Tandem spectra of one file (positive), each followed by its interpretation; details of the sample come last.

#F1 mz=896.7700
strong (>30%): 879.7463 [C57H99O6+] 623.5853 577.5067 [C36H67NO4+•] 551.5026 [C35H67O4+] 549.4589
medium (5-30%): 601.5535 [C40H73O3+] 599.6107 [C42H79O+] 597.4950 575.5862 313.3149
weak (<5%): 861.8669 285.2787 [C18H37O2+]
-> Ion formula C57H102NO6+; adduct and structure open. Elutes at 27.3 min.

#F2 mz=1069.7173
strong (>30%): 546.3546 487.2804 104.1071 [C5H14NO+]
-> Ion formula C52H108N2NaO14P2+; adduct and structure open. Elutes at 9.1 min.

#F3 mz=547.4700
strong (>30%): 547.4735 [C35H63O4+ (precursor)]
medium (5-30%): 263.2376 [C18H31O+] 211.2061 [C14H27O+] 137.1328 [C10H17+] 135.1171 [C10H15+] 123.1171 [C9H15+] 121.1014 [C9H13+] 109.1013 [C8H13+] 97.1011 [C7H13+] 95.0854 [C7H11+]
weak (<5%): 245.2269 [C18H29+] 209.1904 [C14H25O+] 175.1486 [C13H19+] 163.1486 [C12H19+] 161.1328 [C12H17+] 151.1485 [C11H19+] 149.1328 [C11H17+] 147.1172 [C11H15+] 133.1014 [C10H13+] 111.1169 [C8H15+] 107.0856 [C8H11+] 93.0698 [C7H9+]
-> C35H63O4+; most likely C35H64O5 as [M+H-H2O]+. No structure assigned. Elutes at 27.2 min.

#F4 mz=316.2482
strong (>30%): 299.1785 257.1743 [C14H25O4+]
medium (5-30%): 298.2521 281.0818 239.1852 155.1158 85.0424
-> Ion formula C17H34NO4+; adduct and structure open. Elutes at 3.5 min.

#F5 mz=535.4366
strong (>30%): 535.4373 [C33H59O5+ (precursor)] 517.4271 [C33H57O4+] 485.4002 [C32H53O3+] 467.3900 [C32H51O2+] 457.4054 [C31H53O2+] 111.0443 [C6H7O2+]
medium (5-30%): 503.4105 [C32H55O4+] 499.4162 [C33H55O3+] 449.3789 [C32H49O+] 439.3952 [C31H51O+] 401.3417 [C27H45O2+] 391.3236 373.3127 359.2950 [C24H39O2+] 345.2798 [C23H37O2+] 263.2379 [C18H31O+] 237.1855 [C15H25O2+] 205.1595 [C14H21O+] 163.1488 [C12H19+] 143.0708 [C7H11O3+] 115.0756 [C6H11O2+] 95.0856 [C7H11+]
-> Best ion formula, uncertain: C33H59O5+. Elutes at 9.6 min.

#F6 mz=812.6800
strong (>30%): 467.4105 [C29H55O4+]
medium (5-30%): 623.5052 [C41H67O4+] 595.4741 [C39H63O4+] 567.4429 [C37H59O4+] 539.4109 [C35H55O4+] 468.4138 311.2379 [C22H31O+] 293.2272 [C22H29+] 184.0739 155.1435 [C10H19O+] 131.0860 [C10H11+] 109.1014 [C8H13+] 95.0855 [C7H11+]
weak (<5%): 573.4890 [C37H65O4+] 313.2747 [C19H37O3+] 239.2375 [C16H31O+] 201.1645 [C15H21+] 145.1016 [C11H13+] 119.0857 [C9H11+] 91.0542 [C7H7+]
-> Lipid: TG 48:6 (C51H86O6, [M+NH4]+). Elutes at 25.7 min.

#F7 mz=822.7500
strong (>30%): 805.7658 605.5564 577.5446 551.5056 [C35H67O4+] 549.4841 548.4890 [C31H66NO6+] 523.4659 522.4969 521.5057
medium (5-30%): 604.5727 603.6243 579.5281 578.5683 576.5442 575.5413 [C38H71O3+] 550.5074 547.5181 525.4954 524.4542
weak (<5%): 805.0615
-> Precursor ion composition C51H100NO6+; no structure assigned. Elutes at 27.2 min.

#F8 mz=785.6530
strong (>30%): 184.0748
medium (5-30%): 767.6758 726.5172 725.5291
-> [M+H]+ of SM 40:2;O2, C45H89N2O6P (rule-based lipid annotation). Sum composition; the individual chains are not resolved. Elutes at 21.9 min.

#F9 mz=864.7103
strong (>30%): 519.4420 [C33H59O4+] 95.0854 [C7H11+]
medium (5-30%): 647.5038 [C43H67O4+] 567.4420 [C37H59O4+] 315.1939 263.2374 [C18H31O+] 257.2114 [C15H29O3+] 183.1747 [C12H23O+] 161.1328 [C12H17+] 147.1173 [C11H15+] 145.1016 [C11H13+] 135.1171 [C10H15+] 133.1014 [C10H13+] 131.0858 [C10H11+] 123.1171 [C9H15+] 121.1014 [C9H13+] 119.0856 [C9H11+] 109.1013 [C8H13+] 107.0856 [C8H11+] 105.0699 [C8H9+] 93.0698 [C7H9+] 91.0542 [C7H7+]
-> [M+NH4]+ of TG 52:8, C55H90O6 (rule-based lipid annotation). Elutes at 25.8 min.

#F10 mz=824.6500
strong (>30%): 765.5681 764.6311 [C46H87NO5P+] 184.0731 [C5H15NO4P+]
medium (5-30%): 763.6177 641.6190
weak (<5%): 824.6397
-> Level 3: PC O-40:4 | C48H90NO7P | [M+H]+. Sum composition; the individual chains are not resolved. Elutes at 22.6 min.

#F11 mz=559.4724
strong (>30%): 559.4726 [C36H63O4+ (precursor)]
medium (5-30%): 541.4625 [C36H61O3+]
weak (<5%): 523.4514 [C36H59O2+] 489.3947 [C31H53O4+] 475.3782 [C30H51O4+] 463.3790 [C29H51O4+] 461.3627 [C29H49O4+] 447.3476 [C28H47O4+] 433.3323 [C27H45O4+] 431.3887 [C29H51O2+] 417.3737 [C28H49O2+] 403.3578 [C27H47O2+] 389.3421 [C26H45O2+] 333.2786 [C22H37O2+] 319.2636 [C21H35O2+] 305.2481 [C20H33O2+] 291.2325 [C19H31O2+] 279.2323 [C18H31O2+] 277.2166 [C18H29O2+] 161.1328 [C12H17+] 109.1012 [C8H13+] 95.0854 [C7H11+]
-> Ion formula C36H63O4+; adduct and structure open. Likely class: Fatty Acyls. Elutes at 8.8 min.

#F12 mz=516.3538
strong (>30%): 277.2169 [C18H29O2+] 117.0548 [C5H9O3+]
medium (5-30%): 516.3527 [C27H50NO8+ (precursor)] 387.2026 [C19H31O8+] 233.1906 [C16H25O+] 209.1178 [C12H17O3+] 165.0914 [C10H13O2+] 161.0813 [C7H13O4+] 121.0650 [C8H9O+]
weak (<5%): 457.2339 147.0808 [C10H11O+]
-> C27H50NO8+; most likely C27H46O8 as [M+NH4]+. No structure assigned. Elutes at 6.4 min.
Ranked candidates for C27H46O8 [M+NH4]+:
  COC(=O)COCCOCCOCCOCCOCCOc1ccc(C(C)(C)CC(C)(C)C)cc1 (in silico) (0.23)
  something else (0.77)

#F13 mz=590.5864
strong (>30%): 250.2536 [C17H32N+] 236.2379 [C16H30N+]
medium (5-30%): 268.2643 [C17H34NO+] 264.2692 [C18H34N+] 254.2485 [C16H32NO+] 238.2534 [C16H32N+] 224.2380 [C15H30N+]
-> Ion formula C39H76NO2+; adduct and structure open. Likely class: Sphingolipids. Elutes at 24.1 min.

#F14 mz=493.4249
strong (>30%): 493.4266 [C31H57O4+ (precursor)] 95.0855 [C7H11+]
medium (5-30%): 265.2531 [C18H33O+] 247.2428 [C18H31+] 237.2221 [C16H29O+] 183.1748 [C12H23O+] 155.1434 [C10H19O+] 149.1328 [C11H17+] 137.1328 [C10H17+] 135.1172 [C10H15+] 123.1171 [C9H15+] 121.1014 [C9H13+] 111.1169 [C8H15+] 109.1013 [C8H13+] 107.0856 [C8H11+] 97.1011 [C7H13+]
weak (<5%): 219.2117 [C16H27+] 211.2061 [C14H27O+] 209.1903 [C14H25O+] 191.1799 [C14H23+] 163.1484 [C12H19+] 93.0699 [C7H9+]
-> Ion formula C31H57O4+; adduct and structure open. Elutes at 26.6 min.

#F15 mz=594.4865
strong (>30%): 594.4874 [C32H69NO6P+ (precursor)] 104.1071 [C5H14NO+]
medium (5-30%): 184.0739 [C5H15NO4P+]
-> Ion formula C32H69NO6P+; adduct and structure open. Elutes at 17.2 min.

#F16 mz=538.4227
strong (>30%): 538.4241 [C28H61NO6P+ (precursor)] 104.1071 [C5H14NO+]
medium (5-30%): 184.0739 [C5H15NO4P+]
weak (<5%): 125.0002 [C2H6O4P+]
-> Ion formula C28H61NO6P+; adduct and structure open. Elutes at 12.2 min.

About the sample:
Organism: Homo sapiens
MS platform: LTQ Velos ETD
Clinical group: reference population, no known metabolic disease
Material: blood plasma
Method: LC-MS/MS lipidomics positive mode
Title: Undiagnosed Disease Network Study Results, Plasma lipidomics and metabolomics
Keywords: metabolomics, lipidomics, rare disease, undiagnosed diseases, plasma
